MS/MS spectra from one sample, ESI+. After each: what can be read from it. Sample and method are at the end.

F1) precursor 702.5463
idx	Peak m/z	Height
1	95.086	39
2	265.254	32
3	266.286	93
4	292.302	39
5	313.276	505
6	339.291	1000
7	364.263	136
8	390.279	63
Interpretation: Ion formula C39H77NO7P+; adduct and structure open. Class: Glycerophospholipids. (p = 0.99). It comes off at 21.9 min.
Peak formulas, by exact mass: 390.279 C20H41NO4P+ | 364.263 C18H39NO4P+ | 339.291 C21H39O3+ | 313.276 C19H37O3+ | 266.286 C18H36N+

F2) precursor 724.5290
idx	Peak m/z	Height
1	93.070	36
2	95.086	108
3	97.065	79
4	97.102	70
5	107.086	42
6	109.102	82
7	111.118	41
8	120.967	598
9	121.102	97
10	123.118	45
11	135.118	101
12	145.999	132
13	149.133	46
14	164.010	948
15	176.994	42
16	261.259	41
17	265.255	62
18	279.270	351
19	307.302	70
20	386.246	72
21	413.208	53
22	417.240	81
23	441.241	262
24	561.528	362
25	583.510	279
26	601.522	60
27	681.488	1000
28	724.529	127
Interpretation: C39H76NNaO7P+; most likely C39H76NO7P as [M+Na]+. No structure assigned. Class: Glycerophospholipids. (p = 0.95). It comes off at 22.1 min.
Peak formulas, by exact mass: 724.529 C39H76NNaO7P+ (precursor) | 681.488 C37H71NaO7P+ (loss of C2H5N) | 601.522 C37H70NaO4+ | 583.510 C37H68NaO3+ | 561.528 C37H69O3+ | 441.241 C21H39NaO6P+ | 417.240 C19H39NaO6P+ | 413.208 C19H35NaO6P+ | 386.246 C18H38NNaO4P+ | 307.302 C21H39O+ | 279.270 C19H35O+ | 265.255 C18H33O+ | 261.259 C19H33+ | 176.994 C3H7NaO5P+ | 164.010 C2H8NNaO4P+ | 149.133 C11H17+ | 145.999 C2H6NNaO3P+ | 135.118 C10H15+ | 123.118 C9H15+ | 121.102 C9H13+ | 111.118 C8H15+ | 109.102 C8H13+ | 107.086 C8H11+ | 97.102 C7H13+ | 97.065 C6H9O+ | 95.086 C7H11+

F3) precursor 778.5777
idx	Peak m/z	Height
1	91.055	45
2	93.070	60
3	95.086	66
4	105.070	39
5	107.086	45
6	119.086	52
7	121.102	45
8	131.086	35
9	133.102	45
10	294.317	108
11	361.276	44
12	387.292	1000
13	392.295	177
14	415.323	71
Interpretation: Ion formula C45H81NO7P+; adduct and structure open. Class: Glycerophospholipids. (p = 1.00). It comes off at 22.1 min.
Peak formulas, by exact mass: 415.323 C27H43O3+ | 392.295 C20H43NO4P+ | 387.292 C25H39O3+ | 361.276 C23H37O3+ | 294.317 C20H40N+ | 133.102 C10H13+ | 121.102 C9H13+ | 119.086 C9H11+ | 107.086 C8H11+ | 95.086 C7H11+ | 93.070 C7H9+ | 91.055 C7H7+

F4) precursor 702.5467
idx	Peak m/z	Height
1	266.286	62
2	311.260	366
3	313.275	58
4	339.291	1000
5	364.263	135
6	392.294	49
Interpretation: C39H77NO7P+; most likely C39H76NO7P as [M+H]+. No structure assigned. Class: Glycerophospholipids. (p = 0.99). It comes off at 22.2 min.
Peak formulas, by exact mass: 392.294 C20H43NO4P+ | 364.263 C18H39NO4P+ | 339.291 C21H39O3+ | 313.275 C19H37O3+ | 311.260 C19H35O3+ | 266.286 C18H36N+

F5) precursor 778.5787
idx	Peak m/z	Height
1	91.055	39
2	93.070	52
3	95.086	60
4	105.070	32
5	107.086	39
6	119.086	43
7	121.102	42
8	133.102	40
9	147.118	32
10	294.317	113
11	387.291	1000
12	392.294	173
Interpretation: Ion formula C45H81NO7P+; adduct and structure open. Class: Glycerophospholipids. (p = 1.00). It comes off at 22.2 min.
Peak formulas, by exact mass: 392.294 C20H43NO4P+ | 387.291 C25H39O3+ | 294.317 C20H40N+ | 133.102 C10H13+ | 121.102 C9H13+ | 119.086 C9H11+ | 95.086 C7H11+ | 93.070 C7H9+

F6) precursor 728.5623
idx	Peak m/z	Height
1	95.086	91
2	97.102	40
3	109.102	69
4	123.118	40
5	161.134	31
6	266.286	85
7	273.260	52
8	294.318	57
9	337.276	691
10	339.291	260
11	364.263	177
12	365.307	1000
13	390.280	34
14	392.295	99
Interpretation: C41H79NO7P+; most likely C41H78NO7P as [M+H]+. No structure assigned. Class: Glycerophospholipids. (p = 1.00). It comes off at 22.4 min.
Peak formulas, by exact mass: 392.295 C20H43NO4P+ | 365.307 C23H41O3+ | 364.263 C18H39NO4P+ | 339.291 C21H39O3+ | 337.276 C21H37O3+ | 294.318 C20H40N+ | 273.260 C20H33+ | 266.286 C18H36N+ | 123.118 C9H15+ | 109.102 C8H13+ | 97.102 C7H13+ | 95.086 C7H11+

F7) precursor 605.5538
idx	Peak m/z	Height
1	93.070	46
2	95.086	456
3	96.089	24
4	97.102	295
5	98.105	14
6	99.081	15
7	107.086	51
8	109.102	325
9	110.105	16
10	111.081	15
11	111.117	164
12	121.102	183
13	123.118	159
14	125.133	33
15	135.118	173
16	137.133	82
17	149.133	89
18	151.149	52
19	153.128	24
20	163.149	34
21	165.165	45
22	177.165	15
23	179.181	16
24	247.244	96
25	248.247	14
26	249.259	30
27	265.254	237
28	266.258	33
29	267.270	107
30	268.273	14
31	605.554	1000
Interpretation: C39H73O4+; most likely C39H74O5 as [M+H-H2O]+. No structure assigned. Class: Glycerolipids. (p = 0.95). It comes off at 22.5 min.
Peak formulas, by exact mass: 605.554 C39H73O4+ (precursor) | 267.270 C18H35O+ | 265.254 C18H33O+ | 249.259 C18H33+ | 247.244 C18H31+ | 165.165 C12H21+ | 163.149 C12H19+ | 153.128 C10H17O+ | 151.149 C11H19+ | 149.133 C11H17+ | 137.133 C10H17+ | 135.118 C10H15+ | 125.133 C9H17+ | 123.118 C9H15+ | 121.102 C9H13+ | 111.117 C8H15+ | 109.102 C8H13+ | 107.086 C8H11+ | 97.102 C7H13+ | 95.086 C7H11+ | 93.070 C7H9+

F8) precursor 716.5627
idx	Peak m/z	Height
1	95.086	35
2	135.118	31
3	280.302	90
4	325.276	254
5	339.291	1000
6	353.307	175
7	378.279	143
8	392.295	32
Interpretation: C40H79NO7P+; most likely C40H78NO7P as [M+H]+. No structure assigned. Class: Glycerophospholipids. (p = 0.99). It comes off at 22.6 min.
Peak formulas, by exact mass: 378.279 C19H41NO4P+ | 353.307 C22H41O3+ | 339.291 C21H39O3+ | 325.276 C20H37O3+ | 280.302 C19H38N+

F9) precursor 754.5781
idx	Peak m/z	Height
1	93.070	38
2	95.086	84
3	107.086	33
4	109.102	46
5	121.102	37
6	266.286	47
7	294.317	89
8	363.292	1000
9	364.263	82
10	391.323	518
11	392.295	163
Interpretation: Ion formula C43H81NO7P+; adduct and structure open. Class: Glycerophospholipids. (p = 1.00). It comes off at 22.6 min.
Peak formulas, by exact mass: 392.295 C20H43NO4P+ | 391.323 C25H43O3+ | 364.263 C18H39NO4P+ | 363.292 C23H39O3+ | 294.317 C20H40N+ | 266.286 C18H36N+ | 109.102 C8H13+ | 95.086 C7H11+

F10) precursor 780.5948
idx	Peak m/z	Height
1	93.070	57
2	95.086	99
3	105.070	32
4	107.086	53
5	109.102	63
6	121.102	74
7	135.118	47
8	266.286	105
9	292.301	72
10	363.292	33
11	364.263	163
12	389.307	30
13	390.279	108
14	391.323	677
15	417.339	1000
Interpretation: Ion formula C45H83NO7P+; adduct and structure open. (p = 0.98). It comes off at 22.7 min.
Peak formulas, by exact mass: 417.339 C27H45O3+ | 391.323 C25H43O3+ | 390.279 C20H41NO4P+ | 364.263 C18H39NO4P+ | 292.301 C20H38N+ | 266.286 C18H36N+ | 135.118 C10H15+ | 121.102 C9H13+ | 109.102 C8H13+ | 107.086 C8H11+ | 95.086 C7H11+ | 93.070 C7H9+

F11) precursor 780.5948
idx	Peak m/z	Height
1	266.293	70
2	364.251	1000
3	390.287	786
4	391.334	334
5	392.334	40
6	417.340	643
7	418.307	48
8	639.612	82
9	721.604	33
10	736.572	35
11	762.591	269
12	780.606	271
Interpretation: Ion formula C45H83NO7P+; adduct and structure open. Class: Glycerophospholipids. (p = 0.92). It comes off at 22.7 min.
Peak formulas, by exact mass: 639.612 C44H79O2+ | 417.340 C27H45O3+ | 364.251 C21H34NO4+

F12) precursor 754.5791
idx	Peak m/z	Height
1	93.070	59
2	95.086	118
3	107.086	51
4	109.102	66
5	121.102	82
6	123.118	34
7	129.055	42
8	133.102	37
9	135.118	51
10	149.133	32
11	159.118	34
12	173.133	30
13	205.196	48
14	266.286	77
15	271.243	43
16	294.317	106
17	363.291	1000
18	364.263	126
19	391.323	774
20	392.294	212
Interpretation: Ion formula C43H81NO7P+; adduct and structure open. Class: Glycerophospholipids. (p = 1.00). It comes off at 22.8 min.
Peak formulas, by exact mass: 392.294 C20H43NO4P+ | 391.323 C25H43O3+ | 364.263 C18H39NO4P+ | 363.291 C23H39O3+ | 294.317 C20H40N+ | 271.243 C20H31+ | 266.286 C18H36N+ | 205.196 C15H25+ | 135.118 C10H15+ | 129.055 C6H9O3+ | 121.102 C9H13+ | 109.102 C8H13+ | 107.086 C8H11+ | 95.086 C7H11+ | 93.070 C7H9+

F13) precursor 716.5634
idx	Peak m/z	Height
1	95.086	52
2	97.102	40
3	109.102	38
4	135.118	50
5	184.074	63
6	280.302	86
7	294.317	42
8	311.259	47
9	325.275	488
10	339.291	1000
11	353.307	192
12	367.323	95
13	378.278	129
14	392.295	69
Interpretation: C40H79NO7P+; most likely C40H78NO7P as [M+H]+. No structure assigned. (p = 0.98). It comes off at 22.8 min.
Peak formulas, by exact mass: 392.295 C20H43NO4P+ | 378.278 C19H41NO4P+ | 367.323 C23H43O3+ | 353.307 C22H41O3+ | 339.291 C21H39O3+ | 325.275 C20H37O3+ | 311.259 C19H35O3+ | 294.317 C20H40N+ | 280.302 C19H38N+ | 184.074 C5H15NO4P+ | 135.118 C10H15+ | 97.102 C7H13+ | 95.086 C7H11+

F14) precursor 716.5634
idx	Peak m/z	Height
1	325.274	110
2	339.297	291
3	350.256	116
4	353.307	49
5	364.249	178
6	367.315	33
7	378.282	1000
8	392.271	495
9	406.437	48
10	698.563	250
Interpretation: C40H79NO7P+; most likely C40H78NO7P as [M+H]+. No structure assigned. Class: Glycerophospholipids. (p = 1.00). It comes off at 22.8 min.
Peak formulas, by exact mass: 378.282 C26H36NO+ | 364.249 C21H34NO4+ | 353.307 C22H41O3+

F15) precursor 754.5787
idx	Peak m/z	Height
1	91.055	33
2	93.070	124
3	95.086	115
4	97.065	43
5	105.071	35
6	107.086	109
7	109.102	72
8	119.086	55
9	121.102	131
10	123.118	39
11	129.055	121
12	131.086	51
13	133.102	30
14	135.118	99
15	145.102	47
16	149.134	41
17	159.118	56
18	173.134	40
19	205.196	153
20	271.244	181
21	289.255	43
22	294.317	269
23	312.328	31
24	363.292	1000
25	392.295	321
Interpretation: Ion formula C43H81NO7P+; adduct and structure open. Class: Glycerophospholipids. (p = 1.00). It comes off at 22.9 min.
Peak formulas, by exact mass: 392.295 C20H43NO4P+ | 363.292 C23H39O3+ | 294.317 C20H40N+ | 289.255 C20H33O+ | 271.244 C20H31+ | 205.196 C15H25+ | 159.118 C12H15+ | 149.134 C11H17+ | 145.102 C11H13+ | 135.118 C10H15+ | 131.086 C10H11+ | 129.055 C6H9O3+ | 121.102 C9H13+ | 119.086 C9H11+ | 109.102 C8H13+ | 107.086 C8H11+ | 97.065 C6H9O+ | 95.086 C7H11+ | 93.070 C7H9+

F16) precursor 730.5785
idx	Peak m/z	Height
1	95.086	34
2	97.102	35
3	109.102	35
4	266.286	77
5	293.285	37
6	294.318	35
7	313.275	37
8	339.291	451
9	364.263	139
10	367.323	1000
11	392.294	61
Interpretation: Ion formula C41H81NO7P+; adduct and structure open. Class: Glycerophospholipids. (p = 0.99). It comes off at 23.1 min.
Peak formulas, by exact mass: 392.294 C20H43NO4P+ | 367.323 C23H43O3+ | 364.263 C18H39NO4P+ | 339.291 C21H39O3+ | 266.286 C18H36N+

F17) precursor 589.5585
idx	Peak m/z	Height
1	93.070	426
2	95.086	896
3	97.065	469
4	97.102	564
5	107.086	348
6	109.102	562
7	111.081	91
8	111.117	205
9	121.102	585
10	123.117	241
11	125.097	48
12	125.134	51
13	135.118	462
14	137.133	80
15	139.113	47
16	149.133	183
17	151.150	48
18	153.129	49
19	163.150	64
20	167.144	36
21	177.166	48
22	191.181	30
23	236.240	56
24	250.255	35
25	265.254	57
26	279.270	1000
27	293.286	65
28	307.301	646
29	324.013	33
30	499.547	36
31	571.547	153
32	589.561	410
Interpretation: Ion formula C39H73O3+; adduct and structure open. (p = 0.99). It comes off at 23.2 min.
Peak formulas, by exact mass: 589.561 C39H73O3+ (precursor) | 571.547 C39H71O2+ (loss of H2O) | 307.301 C21H39O+ | 293.286 C20H37O+ | 279.270 C19H35O+ | 265.254 C18H33O+ | 177.166 C13H21+ | 163.150 C12H19+ | 153.129 C10H17O+ | 151.150 C11H19+ | 149.133 C11H17+ | 139.113 C9H15O+ | 137.133 C10H17+ | 135.118 C10H15+ | 125.134 C9H17+ | 125.097 C8H13O+ | 123.117 C9H15+ | 121.102 C9H13+ | 111.117 C8H15+ | 111.081 C7H11O+ | 109.102 C8H13+ | 107.086 C8H11+ | 97.102 C7H13+ | 97.065 C6H9O+ | 95.086 C7H11+ | 93.070 C7H9+

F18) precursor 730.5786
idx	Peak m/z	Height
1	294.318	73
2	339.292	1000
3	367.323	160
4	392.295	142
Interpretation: Ion formula C41H81NO7P+; adduct and structure open. (p = 0.99). It comes off at 23.2 min.
Peak formulas, by exact mass: 392.295 C20H43NO4P+ | 367.323 C23H43O3+ | 339.292 C21H39O3+ | 294.318 C20H40N+

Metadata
Sample origin: Homo sapiens
Mass spectrometer: LTQ Orbitrap Velos
Study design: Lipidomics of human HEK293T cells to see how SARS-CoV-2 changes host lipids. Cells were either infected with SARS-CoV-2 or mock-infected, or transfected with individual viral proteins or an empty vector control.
Time: 48 h
Strain: HEK293T
Material: cells
Treatment: viral protein NSP5 plasmid
Project: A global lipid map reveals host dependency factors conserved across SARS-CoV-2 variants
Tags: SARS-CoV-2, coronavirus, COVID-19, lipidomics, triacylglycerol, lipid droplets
